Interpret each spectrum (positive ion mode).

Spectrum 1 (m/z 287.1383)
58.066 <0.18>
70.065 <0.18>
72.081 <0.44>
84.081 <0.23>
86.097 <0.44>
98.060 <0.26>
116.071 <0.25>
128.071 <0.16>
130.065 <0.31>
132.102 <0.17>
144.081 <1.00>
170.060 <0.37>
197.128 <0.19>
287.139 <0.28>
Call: Composition C16H19N2O3+; not identified further. Observed at 2.4 min.
Peak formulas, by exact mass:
- 58.066: C3H8N+
- 70.065: C4H8N+
- 72.081: C4H10N+
- 84.081: C5H10N+
- 86.097: C5H12N+
- 98.060: C5H8NO+ (C11H11NO2 lost)
- 116.071: C5H10NO2+ (C11H9NO lost)
- 128.071: C6H10NO2+ (C10H9NO lost)
- 130.065: C9H8N+ (C7H11NO3 lost)
- 132.102: C6H14NO2+ (C10H5NO lost)
- 144.081: C10H10N+ (C6H9NO3 lost)
- 170.060: C11H8NO+ (C5H11NO2 lost)
- 287.139: C16H19N2O3+ (precursor)

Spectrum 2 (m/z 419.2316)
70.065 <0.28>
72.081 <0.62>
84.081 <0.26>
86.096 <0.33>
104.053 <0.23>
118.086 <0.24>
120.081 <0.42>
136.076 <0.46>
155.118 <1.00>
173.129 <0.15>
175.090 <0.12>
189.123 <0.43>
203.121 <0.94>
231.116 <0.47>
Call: C18H35N4O5S+; most likely C18H34N4O5S as [M+H]+. No structure assigned. Observed at 2.4 min.
Peak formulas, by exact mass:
- 70.065: C4H8N+
- 72.081: C4H10N+
- 84.081: C5H10N+
- 86.096: C5H12N+
- 104.053: C4H10NS+
- 118.086: C5H12NO2+
- 120.081: C8H10N+
- 136.076: C8H10NO+
- 155.118: C8H15N2O+
- 173.129: C8H17N2O2+
- 175.090: C7H15N2OS+
- 189.123: C8H17N2O3+
- 203.121: C9H19N2OS+
- 231.116: C10H19N2O2S+ (C8H16N2O3 lost)
Structure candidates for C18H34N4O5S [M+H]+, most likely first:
- CSCCC(NC(=O)C(N)C(C)C)C(=O)NC(C)C(=O)NC(C(=O)O)C(C)C (in silico), p=0.19
- something else, p=0.81

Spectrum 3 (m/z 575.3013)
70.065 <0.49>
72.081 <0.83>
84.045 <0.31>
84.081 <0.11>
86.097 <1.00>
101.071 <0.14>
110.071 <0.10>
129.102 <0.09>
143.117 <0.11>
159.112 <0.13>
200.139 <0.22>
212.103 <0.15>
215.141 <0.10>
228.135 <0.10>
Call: C24H43N6O10+; most likely C24H42N6O10 as [M+H]+. No structure assigned. Observed at 2.4 min.
Peak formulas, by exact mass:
- 70.065: C4H8N+
- 72.081: C4H10N+
- 84.045: C4H6NO+
- 84.081: C5H10N+
- 86.097: C5H12N+
- 101.071: C4H9N2O+
- 110.071: C5H8N3+
- 129.102: C6H13N2O+
- 143.117: C7H15N2O+
- 159.112: C7H15N2O2+
- 200.139: C9H18N3O2+
- 212.103: C9H14N3O3+
- 228.135: C10H18N3O3+

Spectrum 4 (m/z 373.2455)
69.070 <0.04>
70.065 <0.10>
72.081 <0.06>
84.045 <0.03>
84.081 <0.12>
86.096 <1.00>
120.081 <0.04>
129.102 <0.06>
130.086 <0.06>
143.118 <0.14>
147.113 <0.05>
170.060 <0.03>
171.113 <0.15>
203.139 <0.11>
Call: C17H33N4O5+; most likely C17H32N4O5 as [M+H]+. No structure assigned. Observed at 2.4 min.
Peak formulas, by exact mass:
- 69.070: C5H9+
- 70.065: C4H8N+
- 72.081: C4H10N+
- 84.081: C5H10N+
- 86.096: C5H12N+
- 120.081: C8H10N+
- 129.102: C6H13N2O+
- 130.086: C6H12NO2+
- 143.118: C7H15N2O+
- 147.113: C6H15N2O2+
- 171.113: C8H15N2O2+
- 203.139: C9H19N2O3+ (C8H14N2O2 lost)

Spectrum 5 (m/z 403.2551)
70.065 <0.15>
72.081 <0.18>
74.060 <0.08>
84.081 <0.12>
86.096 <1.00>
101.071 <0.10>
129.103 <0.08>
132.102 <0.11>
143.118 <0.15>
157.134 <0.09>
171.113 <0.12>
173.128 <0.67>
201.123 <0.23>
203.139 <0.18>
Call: C18H35N4O6+; most likely C18H34N4O6 as [M+H]+. No structure assigned. Observed at 2.5 min.
Peak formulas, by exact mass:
- 70.065: C4H8N+
- 72.081: C4H10N+
- 74.060: C3H8NO+
- 84.081: C5H10N+
- 86.096: C5H12N+
- 101.071: C4H9N2O+
- 129.103: C6H13N2O+
- 132.102: C6H14NO2+
- 143.118: C7H15N2O+
- 157.134: C8H17N2O+
- 171.113: C8H15N2O2+
- 173.128: C8H17N2O2+
- 201.123: C9H17N2O3+
- 203.139: C9H19N2O3+

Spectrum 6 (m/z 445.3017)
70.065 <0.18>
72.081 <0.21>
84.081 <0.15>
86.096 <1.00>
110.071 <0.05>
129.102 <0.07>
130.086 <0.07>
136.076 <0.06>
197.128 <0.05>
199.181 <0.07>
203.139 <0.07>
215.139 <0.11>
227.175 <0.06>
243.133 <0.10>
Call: C21H41N4O6+; most likely C21H40N4O6 as [M+H]+. No structure assigned. Observed at 2.5 min.
Peak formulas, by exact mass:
- 70.065: C4H8N+
- 72.081: C4H10N+
- 84.081: C5H10N+
- 86.096: C5H12N+
- 110.071: C5H8N3+
- 129.102: C6H13N2O+
- 130.086: C6H12NO2+
- 136.076: C8H10NO+
- 197.128: C10H17N2O2+
- 199.181: C11H23N2O+
- 203.139: C9H19N2O3+
- 215.139: C10H19N2O3+
- 227.175: C12H23N2O2+
- 243.133: C11H19N2O4+

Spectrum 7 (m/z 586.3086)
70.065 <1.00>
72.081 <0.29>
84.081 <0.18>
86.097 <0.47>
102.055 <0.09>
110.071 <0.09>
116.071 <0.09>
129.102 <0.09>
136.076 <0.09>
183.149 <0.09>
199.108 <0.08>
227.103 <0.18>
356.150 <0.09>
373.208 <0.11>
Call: C26H44N5O10+; most likely C26H43N5O10 as [M+H]+. No structure assigned. Observed at 2.6 min.
Peak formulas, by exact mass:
- 70.065: C4H8N+
- 72.081: C4H10N+
- 84.081: C5H10N+
- 86.097: C5H12N+
- 102.055: C4H8NO2+
- 110.071: C5H8N3+
- 116.071: C5H10NO2+
- 129.102: C6H13N2O+
- 136.076: C8H10NO+
- 183.149: C10H19N2O+
- 199.108: C9H15N2O3+
- 227.103: C10H15N2O4+
Structure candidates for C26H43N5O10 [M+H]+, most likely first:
- CC(C)CC(N)C(=O)N1CCCC1C(=O)NC(CCC(=O)O)C(=O)NC(CCC(=O)O)C(=O)NC(C(=O)O)C(C)C, p=0.07
- CCC(C)C(N)C(=O)N1CCCC1C(=O)NC(CCC(=O)O)C(=O)NC(CCC(=O)O)C(=O)NC(C(=O)O)C(C)C (in silico), p=0.03
- something else, p=0.90

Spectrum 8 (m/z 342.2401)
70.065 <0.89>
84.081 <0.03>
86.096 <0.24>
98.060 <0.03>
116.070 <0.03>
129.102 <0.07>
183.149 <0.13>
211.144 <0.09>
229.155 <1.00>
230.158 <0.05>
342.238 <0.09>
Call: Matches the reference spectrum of diprotin A. Formula C17H31N3O4, ion [M+H]+, structure CCC(C)C(N)C(=O)N1CCCC1C(=O)NC(C(=O)O)C(C)CC. Isomers are not excluded. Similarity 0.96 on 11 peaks. Observed at 2.7 min.
Peak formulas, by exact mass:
- 70.065: C4H8N+
- 84.081: C5H10N+
- 86.096: C5H12N+
- 98.060: C5H8NO+
- 116.070: C5H10NO2+
- 129.102: C6H13N2O+
- 183.149: C10H19N2O+ (C7H13NO3 lost)
- 211.144: C11H19N2O2+ (C6H13NO2 lost)
- 229.155: C11H21N2O3+ (C6H11NO lost)
- 342.238: C17H32N3O4+ (precursor)

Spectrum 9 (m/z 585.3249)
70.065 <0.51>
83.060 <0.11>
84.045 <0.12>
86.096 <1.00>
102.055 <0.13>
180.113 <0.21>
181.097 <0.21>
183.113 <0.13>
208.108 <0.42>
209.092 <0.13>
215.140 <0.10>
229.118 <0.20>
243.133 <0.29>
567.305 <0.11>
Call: C26H45N6O9+; most likely C26H44N6O9 as [M+H]+. No structure assigned. Class: Polypeptides. Observed at 2.7 min.
Peak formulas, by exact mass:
- 70.065: C4H8N+
- 83.060: C4H7N2+
- 84.045: C4H6NO+
- 86.096: C5H12N+
- 102.055: C4H8NO2+
- 180.113: C9H14N3O+
- 181.097: C9H13N2O2+
- 183.113: C9H15N2O2+
- 208.108: C10H14N3O2+
- 209.092: C10H13N2O3+
- 215.140: C10H19N2O3+
- 229.118: C10H17N2O4+
- 243.133: C11H19N2O4+
Structure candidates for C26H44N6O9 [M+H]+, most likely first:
- CC(C)CC(NC(=O)C1CCCN1C(=O)C(N)CCC(N)=O)C(=O)NC(CCC(=O)O)C(=O)NC(C(=O)O)C(C)C (in silico), p=0.15
- something else, p=0.85

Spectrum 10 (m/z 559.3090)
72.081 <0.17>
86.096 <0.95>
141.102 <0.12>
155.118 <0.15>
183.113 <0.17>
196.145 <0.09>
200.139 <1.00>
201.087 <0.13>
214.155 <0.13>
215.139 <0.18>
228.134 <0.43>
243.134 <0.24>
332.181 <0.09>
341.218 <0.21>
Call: C24H43N6O9+; most likely C24H42N6O9 as [M+H]+. No structure assigned. Observed at 2.7 min.
Peak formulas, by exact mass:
- 72.081: C4H10N+
- 86.096: C5H12N+
- 141.102: C7H13N2O+
- 155.118: C8H15N2O+
- 183.113: C9H15N2O2+
- 196.145: C10H18N3O+
- 200.139: C9H18N3O2+
- 201.087: C8H13N2O4+
- 214.155: C10H20N3O2+
- 215.139: C10H19N2O3+
- 228.134: C10H18N3O3+
- 243.134: C11H19N2O4+
- 332.181: C14H26N3O6+

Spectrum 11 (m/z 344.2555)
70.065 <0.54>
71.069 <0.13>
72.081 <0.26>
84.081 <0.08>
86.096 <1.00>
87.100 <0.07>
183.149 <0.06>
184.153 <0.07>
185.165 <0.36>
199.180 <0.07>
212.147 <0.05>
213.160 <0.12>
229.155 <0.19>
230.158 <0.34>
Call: C17H34N3O4+; most likely C17H33N3O4 as [M+H]+. No structure assigned. Observed at 2.8 min.
Peak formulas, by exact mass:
- 70.065: C4H8N+
- 72.081: C4H10N+
- 84.081: C5H10N+
- 86.096: C5H12N+
- 183.149: C10H19N2O+ (C7H15NO3 lost)
- 185.165: C10H21N2O+ (C7H13NO3 lost)
- 199.180: C11H23N2O+ (C6H11NO3 lost)
- 213.160: C11H21N2O2+ (C6H13NO2 lost)
- 229.155: C11H21N2O3+ (C6H13NO lost)

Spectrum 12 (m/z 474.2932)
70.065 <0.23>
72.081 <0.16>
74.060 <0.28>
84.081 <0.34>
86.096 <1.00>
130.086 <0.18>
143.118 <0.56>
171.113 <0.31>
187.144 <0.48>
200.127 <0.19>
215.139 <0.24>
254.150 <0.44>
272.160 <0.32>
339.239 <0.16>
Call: C21H40N5O7+; most likely C21H39N5O7 as [M+H]+. No structure assigned. Observed at 2.8 min.
Peak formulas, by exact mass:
- 70.065: C4H8N+
- 72.081: C4H10N+
- 74.060: C3H8NO+
- 84.081: C5H10N+
- 86.096: C5H12N+
- 130.086: C6H12NO2+
- 143.118: C7H15N2O+
- 171.113: C8H15N2O2+
- 187.144: C9H19N2O2+
- 200.127: C10H18NO3+
- 215.139: C10H19N2O3+
- 254.150: C12H20N3O3+
- 272.160: C12H22N3O4+

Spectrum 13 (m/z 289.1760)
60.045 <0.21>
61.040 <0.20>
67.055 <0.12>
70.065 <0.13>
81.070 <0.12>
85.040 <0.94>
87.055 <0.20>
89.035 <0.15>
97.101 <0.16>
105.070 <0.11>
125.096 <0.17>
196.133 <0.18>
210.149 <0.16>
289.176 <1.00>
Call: Formula C13H24N2O5 ([M+H]+), rings plus double bonds: 3. No structure assigned. Observed at 2.9 min.
Peak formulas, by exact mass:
- 60.045: C2H6NO+
- 67.055: C5H7+
- 70.065: C4H8N+
- 81.070: C6H9+
- 85.040: C3H5N2O+
- 87.055: C3H7N2O+
- 89.035: C2H5N2O2+
- 97.101: C7H13+ (C6H12N2O5 lost)
- 105.070: C8H9+ (C5H16N2O5 lost)
- 125.096: C8H13O+ (C5H12N2O4 lost)
- 196.133: C11H18NO2+ (C2H7NO3 lost)
- 210.149: C12H20NO2+ (CH5NO3 lost)
- 289.176: C13H25N2O5+ (precursor)

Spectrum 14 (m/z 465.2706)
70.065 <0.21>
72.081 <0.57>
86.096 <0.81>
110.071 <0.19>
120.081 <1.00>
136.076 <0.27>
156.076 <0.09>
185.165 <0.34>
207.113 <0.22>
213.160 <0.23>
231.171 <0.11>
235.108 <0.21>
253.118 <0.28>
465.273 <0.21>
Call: C23H37N4O6+; most likely C23H36N4O6 as [M+H]+. No structure assigned. Class: Polypeptides. Observed at 2.9 min.
Peak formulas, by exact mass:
- 70.065: C4H8N+
- 72.081: C4H10N+
- 86.096: C5H12N+
- 110.071: C5H8N3+
- 120.081: C8H10N+
- 136.076: C8H10NO+
- 156.076: C6H10N3O2+
- 185.165: C10H21N2O+
- 207.113: C11H15N2O2+
- 213.160: C11H21N2O2+
- 231.171: C11H23N2O3+
- 235.108: C12H15N2O3+
- 253.118: C12H17N2O4+
- 465.273: C23H37N4O6+ (precursor)
Structure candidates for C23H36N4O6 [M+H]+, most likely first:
- CC(C)CC(NC(=O)C(N)C(C)C)C(=O)NC(Cc1ccccc1)C(=O)NC(CO)C(=O)O (in silico), p=0.13
- CCC(C)C(NC(=O)C(N)C(C)C)C(=O)NC(Cc1ccccc1)C(=O)NC(CO)C(=O)O (in silico), p=0.05
- something else, p=0.82

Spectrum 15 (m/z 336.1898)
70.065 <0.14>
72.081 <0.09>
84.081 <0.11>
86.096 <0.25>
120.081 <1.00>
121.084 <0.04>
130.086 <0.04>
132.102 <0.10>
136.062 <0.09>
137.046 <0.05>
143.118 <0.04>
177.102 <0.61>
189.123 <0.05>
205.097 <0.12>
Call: C17H26N3O4+; most likely C17H25N3O4 as [M+H]+. No structure assigned. Observed at 3.0 min.
Peak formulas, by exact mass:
- 70.065: C4H8N+
- 72.081: C4H10N+
- 84.081: C5H10N+
- 86.096: C5H12N+
- 120.081: C8H10N+
- 130.086: C6H12NO2+
- 132.102: C6H14NO2+
- 143.118: C7H15N2O+ (C10H11NO3 lost)
- 177.102: C10H13N2O+ (C7H13NO3 lost)
- 189.123: C8H17N2O3+ (C9H9NO lost)
- 205.097: C11H13N2O2+ (C6H13NO2 lost)
Structure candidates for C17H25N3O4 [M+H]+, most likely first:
- Gly-Phe-Leu, CC(C)CC(NC(=O)C(Cc1ccccc1)NC(=O)CN)C(=O)O, p=0.20
- Gly-Phe-Ile, CCC(C)C(NC(=O)C(Cc1ccccc1)NC(=O)CN)C(=O)O, p=0.06
- Phe-Gly-Leu, CC(C)CC(NC(=O)CNC(=O)C(N)Cc1ccccc1)C(=O)O, p=0.03
- something else, p=0.71

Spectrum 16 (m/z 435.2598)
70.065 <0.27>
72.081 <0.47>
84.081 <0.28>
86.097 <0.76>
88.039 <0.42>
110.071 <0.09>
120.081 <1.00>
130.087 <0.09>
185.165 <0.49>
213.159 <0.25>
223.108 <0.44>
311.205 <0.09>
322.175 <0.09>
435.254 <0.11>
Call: C22H35N4O5+; most likely C22H34N4O5 as [M+H]+. No structure assigned. Observed at 3.0 min.
Peak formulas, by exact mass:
- 70.065: C4H8N+
- 72.081: C4H10N+
- 84.081: C5H10N+
- 86.097: C5H12N+
- 88.039: C3H6NO2+
- 110.071: C5H8N3+
- 120.081: C8H10N+
- 130.087: C6H12NO2+
- 185.165: C10H21N2O+
- 213.159: C11H21N2O2+
- 223.108: C11H15N2O3+
- 322.175: C16H24N3O4+ (C6H11NO lost)
Structure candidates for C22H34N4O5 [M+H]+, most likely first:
- CC(C)CC(NC(=O)C(N)C(C)C)C(=O)NC(Cc1ccccc1)C(=O)NCC(=O)O (in silico), p=0.12
- CCC(C)C(NC(=O)C(N)C(C)C)C(=O)NC(Cc1ccccc1)C(=O)NCC(=O)O (in silico), p=0.03
- something else, p=0.85

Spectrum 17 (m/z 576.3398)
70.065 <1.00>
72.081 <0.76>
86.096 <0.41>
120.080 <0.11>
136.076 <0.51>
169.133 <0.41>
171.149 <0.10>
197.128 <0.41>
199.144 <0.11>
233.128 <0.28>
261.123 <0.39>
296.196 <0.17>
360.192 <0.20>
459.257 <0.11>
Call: C29H46N5O7+; most likely C29H45N5O7 as [M+H]+. No structure assigned. Observed at 3.1 min.
Peak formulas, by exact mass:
- 70.065: C4H8N+
- 72.081: C4H10N+
- 86.096: C5H12N+
- 120.080: C8H10N+
- 136.076: C8H10NO+
- 169.133: C9H17N2O+
- 171.149: C9H19N2O+
- 197.128: C10H17N2O2+
- 199.144: C10H19N2O2+
- 233.128: C13H17N2O2+
- 261.123: C14H17N2O3+
- 296.196: C15H26N3O3+
- 360.192: C19H26N3O4+
Structure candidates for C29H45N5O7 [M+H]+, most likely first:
- CC(C)C(NC(=O)C(NC(=O)C(NC(=O)C1CCCN1C(=O)C(N)Cc1ccc(O)cc1)C(C)C)C(C)C)C(=O)O (in silico), p=0.22
- something else, p=0.78

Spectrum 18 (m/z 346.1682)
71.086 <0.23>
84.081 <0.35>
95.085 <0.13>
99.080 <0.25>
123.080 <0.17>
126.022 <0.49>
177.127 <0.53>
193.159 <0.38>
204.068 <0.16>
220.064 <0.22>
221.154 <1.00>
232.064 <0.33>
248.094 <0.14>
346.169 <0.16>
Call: Composition C16H28NO5S+; not identified further. Observed at 3.1 min.
Peak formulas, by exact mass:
- 71.086: C5H11+
- 84.081: C5H10N+
- 95.085: C7H11+
- 99.080: C6H11O+
- 123.080: C8H11O+
- 126.022: C2H8NO3S+
- 177.127: C12H17O+ (C4H11NO4S lost)
- 193.159: C13H21O+ (C3H7NO4S lost)
- 204.068: C8H14NO3S+ (C8H14O2 lost)
- 220.064: C8H14NO4S+ (C8H14O lost)
- 221.154: C14H21O2+ (C2H7NO3S lost)
- 232.064: C9H14NO4S+ (C7H14O lost)
- 248.094: C10H18NO4S+ (C6H10O lost)
- 346.169: C16H28NO5S+ (precursor)

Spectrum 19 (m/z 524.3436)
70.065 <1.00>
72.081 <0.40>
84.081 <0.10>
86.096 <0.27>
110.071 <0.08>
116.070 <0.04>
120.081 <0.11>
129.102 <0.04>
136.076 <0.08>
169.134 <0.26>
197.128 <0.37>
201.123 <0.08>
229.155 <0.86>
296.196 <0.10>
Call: C26H46N5O6+; most likely C26H45N5O6 as [M+H]+. No structure assigned. Observed at 3.1 min.
Peak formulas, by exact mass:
- 70.065: C4H8N+
- 72.081: C4H10N+
- 84.081: C5H10N+
- 86.096: C5H12N+
- 110.071: C5H8N3+
- 116.070: C5H10NO2+
- 120.081: C8H10N+
- 136.076: C8H10NO+
- 169.134: C9H17N2O+
- 197.128: C10H17N2O2+
- 201.123: C9H17N2O3+
- 229.155: C11H21N2O3+
- 296.196: C15H26N3O3+

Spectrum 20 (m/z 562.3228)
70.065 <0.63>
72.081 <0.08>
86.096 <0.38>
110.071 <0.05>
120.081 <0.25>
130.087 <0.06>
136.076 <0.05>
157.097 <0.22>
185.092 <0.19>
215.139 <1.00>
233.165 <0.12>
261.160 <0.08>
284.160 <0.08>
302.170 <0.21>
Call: Composition C28H44N5O7+; not identified further. Observed at 3.1 min.
Peak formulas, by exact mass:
- 70.065: C4H8N+
- 72.081: C4H10N+
- 86.096: C5H12N+
- 110.071: C5H8N3+
- 120.081: C8H10N+
- 130.087: C6H12NO2+
- 136.076: C8H10NO+
- 157.097: C7H13N2O2+
- 185.092: C8H13N2O3+
- 215.139: C10H19N2O3+
- 233.165: C14H21N2O+
- 261.160: C15H21N2O2+
- 284.160: C13H22N3O4+
- 302.170: C13H24N3O5+

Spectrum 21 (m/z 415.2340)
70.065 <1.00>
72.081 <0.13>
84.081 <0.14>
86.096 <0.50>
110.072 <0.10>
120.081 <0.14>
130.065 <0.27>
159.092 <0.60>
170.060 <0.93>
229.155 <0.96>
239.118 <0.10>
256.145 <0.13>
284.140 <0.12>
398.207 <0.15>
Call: C22H31N4O4+; most likely C22H30N4O4 as [M+H]+. No structure assigned. Observed at 3.3 min.
Peak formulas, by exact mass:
- 70.065: C4H8N+
- 72.081: C4H10N+
- 84.081: C5H10N+
- 86.096: C5H12N+
- 110.072: C5H8N3+
- 120.081: C8H10N+
- 130.065: C9H8N+
- 159.092: C10H11N2+
- 170.060: C11H8NO+
- 229.155: C11H21N2O3+ (C11H10N2O lost)
- 239.118: C15H15N2O+ (C7H16N2O3 lost)
- 256.145: C15H18N3O+ (C7H13NO3 lost)
- 284.140: C16H18N3O2+ (C6H13NO2 lost)
- 398.207: C22H28N3O4+ (NH3 lost)
Structure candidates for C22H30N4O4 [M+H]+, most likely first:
- CCC(C)C(NC(=O)C1CCCN1C(=O)C(N)Cc1c[nH]c2ccccc12)C(=O)O, p=0.49
- CC(C)CC(NC(=O)C1CCCN1C(=O)C(N)Cc1c[nH]c2ccccc12)C(=O)O, p=0.05
- something else, p=0.46

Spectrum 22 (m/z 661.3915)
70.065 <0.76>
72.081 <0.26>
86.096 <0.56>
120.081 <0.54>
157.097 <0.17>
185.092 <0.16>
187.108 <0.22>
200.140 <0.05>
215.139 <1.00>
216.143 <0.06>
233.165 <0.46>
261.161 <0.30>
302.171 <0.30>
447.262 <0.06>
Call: C33H53N6O8+; most likely C33H52N6O8 as [M+H]+. No structure assigned. Observed at 3.4 min.
Peak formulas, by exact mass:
- 70.065: C4H8N+
- 72.081: C4H10N+
- 86.096: C5H12N+
- 120.081: C8H10N+
- 157.097: C7H13N2O2+
- 185.092: C8H13N2O3+
- 187.108: C8H15N2O3+
- 200.140: C9H18N3O2+
- 215.139: C10H19N2O3+
- 233.165: C14H21N2O+
- 261.161: C15H21N2O2+
- 302.171: C13H24N3O5+
Structure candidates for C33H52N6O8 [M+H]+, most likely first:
- CC(C)CC(NC(=O)C(N)Cc1ccccc1)C(=O)NC(C(=O)NC(CO)C(=O)N1CCCC1C(=O)NC(C(=O)O)C(C)C)C(C)C (in silico), p=0.14
- something else, p=0.86

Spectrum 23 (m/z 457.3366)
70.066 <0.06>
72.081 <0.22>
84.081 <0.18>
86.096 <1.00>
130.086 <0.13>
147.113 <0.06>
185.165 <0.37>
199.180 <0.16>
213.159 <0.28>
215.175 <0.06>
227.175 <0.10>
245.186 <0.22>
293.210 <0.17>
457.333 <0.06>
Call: C23H45N4O5+; most likely C23H44N4O5 as [M+H]+. No structure assigned. Observed at 3.5 min.
Peak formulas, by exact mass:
- 70.066: C4H8N+
- 72.081: C4H10N+
- 84.081: C5H10N+
- 86.096: C5H12N+
- 130.086: C6H12NO2+
- 147.113: C6H15N2O2+
- 185.165: C10H21N2O+
- 199.180: C11H23N2O+
- 213.159: C11H21N2O2+
- 215.175: C11H23N2O2+
- 227.175: C12H23N2O2+
- 245.186: C12H25N2O3+
- 293.210: C18H29O3+ (C5H16N4O2 lost)

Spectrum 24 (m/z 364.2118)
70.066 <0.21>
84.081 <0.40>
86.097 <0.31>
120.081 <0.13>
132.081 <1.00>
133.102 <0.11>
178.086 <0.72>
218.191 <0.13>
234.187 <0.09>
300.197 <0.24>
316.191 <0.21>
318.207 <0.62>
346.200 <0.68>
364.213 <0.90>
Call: C20H30NO5+; most likely C20H29NO5 as [M+H]+. No structure assigned. Observed at 3.5 min.
Peak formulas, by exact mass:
- 70.066: C4H8N+
- 84.081: C5H10N+
- 86.097: C5H12N+
- 120.081: C8H10N+
- 132.081: C9H10N+
- 133.102: C10H13+
- 178.086: C10H12NO2+ (C10H18O3 lost)
- 218.191: C15H24N+ (C5H6O5 lost)
- 300.197: C19H26NO2+ (CH2O2 + H2O lost)
- 316.191: C19H26NO3+ (CH4O2 lost)
- 318.207: C19H28NO3+ (CH2O2 lost)
- 346.200: C20H28NO4+ (H2O lost)
- 364.213: C20H30NO5+ (precursor)

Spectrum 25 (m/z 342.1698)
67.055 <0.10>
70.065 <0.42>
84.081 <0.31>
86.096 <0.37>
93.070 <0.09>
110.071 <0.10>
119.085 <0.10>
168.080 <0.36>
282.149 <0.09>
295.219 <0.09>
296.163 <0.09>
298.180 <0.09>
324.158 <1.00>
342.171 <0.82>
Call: Composition C20H24NO4+; not identified further. Observed at 3.6 min.
Peak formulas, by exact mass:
- 67.055: C5H7+
- 70.065: C4H8N+
- 84.081: C5H10N+
- 86.096: C5H12N+
- 93.070: C7H9+
- 119.085: C9H11+
- 168.080: C12H10N+ (C8H14O4 lost)
- 282.149: C18H20NO2+ (C2H4O2 lost)
- 296.163: C19H22NO2+ (CH2O2 lost)
- 298.180: C19H24NO2+ (CO2 lost)
- 324.158: C20H22NO3+ (H2O lost)
- 342.171: C20H24NO4+ (precursor)

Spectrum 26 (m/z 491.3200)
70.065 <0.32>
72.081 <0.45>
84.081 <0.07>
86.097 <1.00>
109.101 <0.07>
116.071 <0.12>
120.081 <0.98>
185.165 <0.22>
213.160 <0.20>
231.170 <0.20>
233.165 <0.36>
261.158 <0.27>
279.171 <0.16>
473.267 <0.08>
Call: C26H43N4O5+; most likely C26H42N4O5 as [M+H]+. No structure assigned. Class: Polypeptides. Observed at 3.7 min.
Peak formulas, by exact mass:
- 70.065: C4H8N+
- 72.081: C4H10N+
- 84.081: C5H10N+
- 86.097: C5H12N+
- 109.101: C8H13+
- 116.071: C5H10NO2+
- 120.081: C8H10N+
- 185.165: C10H21N2O+
- 213.160: C11H21N2O2+
- 231.170: C11H23N2O3+
- 233.165: C14H21N2O+
- 279.171: C15H23N2O3+

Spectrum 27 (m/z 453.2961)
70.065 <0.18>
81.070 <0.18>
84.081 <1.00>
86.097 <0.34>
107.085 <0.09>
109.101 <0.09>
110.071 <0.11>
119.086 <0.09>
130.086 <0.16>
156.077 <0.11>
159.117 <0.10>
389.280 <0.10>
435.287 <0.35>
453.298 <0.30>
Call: Ion formula probably C24H41N2O6+. Another ion of the same compound would help confirm this. Observed at 3.7 min.
Peak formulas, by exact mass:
- 70.065: C4H8N+
- 81.070: C6H9+
- 84.081: C5H10N+
- 86.097: C5H12N+
- 107.085: C8H11+
- 109.101: C8H13+
- 119.086: C9H11+
- 130.086: C6H12NO2+
- 159.117: C12H15+
- 389.280: C23H37N2O3+ (CH2O2 + H2O lost)
- 435.287: C24H39N2O5+ (H2O lost)
- 453.298: C24H41N2O6+ (precursor)

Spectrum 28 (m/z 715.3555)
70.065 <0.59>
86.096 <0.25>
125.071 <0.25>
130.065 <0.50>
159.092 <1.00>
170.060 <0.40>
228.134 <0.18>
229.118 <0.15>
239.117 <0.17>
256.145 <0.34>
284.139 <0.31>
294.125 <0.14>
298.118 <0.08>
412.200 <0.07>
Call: C37H47N8O7+; most likely C37H46N8O7 as [M+H]+. No structure assigned. Observed at 3.8 min.
Peak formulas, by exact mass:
- 70.065: C4H8N+
- 86.096: C5H12N+
- 125.071: C6H9N2O+
- 130.065: C9H8N+
- 159.092: C10H11N2+
- 170.060: C11H8NO+
- 228.134: C10H18N3O3+
- 229.118: C10H17N2O4+
- 239.117: C15H15N2O+
- 256.145: C15H18N3O+
- 284.139: C16H18N3O2+
- 294.125: C19H18O3+•
- 298.118: C16H16N3O3+

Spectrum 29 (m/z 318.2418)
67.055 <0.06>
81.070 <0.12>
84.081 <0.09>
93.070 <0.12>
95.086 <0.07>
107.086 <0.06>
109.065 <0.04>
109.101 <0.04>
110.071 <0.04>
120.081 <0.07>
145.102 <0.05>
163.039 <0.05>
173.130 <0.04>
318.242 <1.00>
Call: Composition C20H32NO2+; not identified further. Observed at 4.1 min.
Peak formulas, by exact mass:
- 67.055: C5H7+
- 81.070: C6H9+
- 93.070: C7H9+
- 95.086: C7H11+
- 107.086: C8H11+
- 109.065: C7H9O+
- 109.101: C8H13+
- 145.102: C11H13+ (C9H19NO2 lost)
- 318.242: C20H32NO2+ (precursor)

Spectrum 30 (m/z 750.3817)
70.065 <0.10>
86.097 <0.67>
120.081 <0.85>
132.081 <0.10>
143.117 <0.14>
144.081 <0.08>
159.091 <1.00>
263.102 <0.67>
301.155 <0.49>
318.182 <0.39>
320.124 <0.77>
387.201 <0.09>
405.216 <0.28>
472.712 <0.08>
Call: C38H52N7O9+; most likely C38H51N7O9 as [M+H]+. No structure assigned. Class: Polypeptides. Observed at 4.1 min.
Peak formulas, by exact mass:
- 70.065: C4H8N+
- 86.097: C5H12N+
- 120.081: C8H10N+
- 132.081: C9H10N+
- 143.117: C7H15N2O+
- 144.081: C10H10N+
- 159.091: C10H11N2+
- 263.102: C13H15N2O4+
- 301.155: C17H21N2O3+
- 318.182: C17H24N3O3+
- 387.201: C19H31O8+
- 405.216: C25H29N2O3+

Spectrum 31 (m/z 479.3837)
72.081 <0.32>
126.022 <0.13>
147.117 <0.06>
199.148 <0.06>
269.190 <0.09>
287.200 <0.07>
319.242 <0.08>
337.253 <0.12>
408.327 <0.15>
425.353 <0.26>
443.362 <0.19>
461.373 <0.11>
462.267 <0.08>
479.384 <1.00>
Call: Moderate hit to Putrescine-CA, CC(CCC(=O)NCCCCN)C1CCC2C3C(O)CC4CC(O)CCC4(C)C3CC(O)C12C; C28H50N2O4 as [M+H]+. The formula is firmer than the structure. Observed at 4.1 min.
Peak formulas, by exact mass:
- 72.081: C4H10N+
- 147.117: C11H15+
- 199.148: C15H19+
- 408.327: C28H42NO+ (H9NO3 lost)
- 425.353: C28H45N2O+ (3 H2O lost)
- 443.362: C28H47N2O2+ (2 H2O lost)
- 461.373: C28H49N2O3+ (H2O lost)
- 479.384: C28H51N2O4+ (precursor)

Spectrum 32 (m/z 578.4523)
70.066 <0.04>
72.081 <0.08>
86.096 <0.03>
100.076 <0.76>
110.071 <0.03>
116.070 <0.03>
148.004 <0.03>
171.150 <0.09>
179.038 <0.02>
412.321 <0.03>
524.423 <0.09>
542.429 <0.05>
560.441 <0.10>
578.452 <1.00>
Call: C33H59N3O5, [M+H]+: N-acetyl-spermidine-CA or an isomer (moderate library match). CC(=O)NCCCCNCCCNC(=O)CCC(C)C1CCC2C3C(O)CC4CC(O)CCC4(C)C3CC(O)C12C. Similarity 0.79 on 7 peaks. Observed at 4.1 min.
Peak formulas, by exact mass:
- 70.066: C4H8N+
- 72.081: C4H10N+
- 100.076: C5H10NO+
- 171.150: C9H19N2O+
- 524.423: C33H54N3O2+ (3 H2O lost)
- 542.429: C33H56N3O3+ (2 H2O lost)
- 578.452: C33H60N3O5+ (precursor)

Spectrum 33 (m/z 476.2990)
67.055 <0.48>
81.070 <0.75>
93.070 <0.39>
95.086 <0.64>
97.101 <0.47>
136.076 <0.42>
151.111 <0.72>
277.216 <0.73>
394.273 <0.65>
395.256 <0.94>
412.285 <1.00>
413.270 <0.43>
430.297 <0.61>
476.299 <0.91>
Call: C27H42NO6+; most likely C27H41NO6 as [M+H]+. No structure assigned. Observed at 4.2 min.
Peak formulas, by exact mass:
- 67.055: C5H7+
- 81.070: C6H9+
- 93.070: C7H9+
- 95.086: C7H11+
- 97.101: C7H13+
- 136.076: C8H10NO+
- 151.111: C10H15O+
- 277.216: C18H29O2+ (C9H13NO4 lost)
- 394.273: C26H36NO2+ (CH6O4 lost)
- 395.256: C26H35O3+ (CH7NO3 lost)
- 412.285: C26H38NO3+ (CH2O2 + H2O lost)
- 413.270: C26H37O4+ (CH5NO2 lost)
- 430.297: C26H40NO4+ (CH2O2 lost)
- 476.299: C27H42NO6+ (precursor)

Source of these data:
Source: Mus musculus
MS platform: Q Exactive
Preparation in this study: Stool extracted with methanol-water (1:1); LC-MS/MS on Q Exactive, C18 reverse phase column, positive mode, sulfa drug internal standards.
Time: necropsy
Treatment: BBS (control)
Material: stool
Strain: C57BL/6N
Method: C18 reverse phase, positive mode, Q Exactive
Extract: methanol-water (1:1)
Sleep: sleep deprivation
Latitude and longitude as deposited: 42.06 N, 87.67 W
Title: ONR Primary - Stool
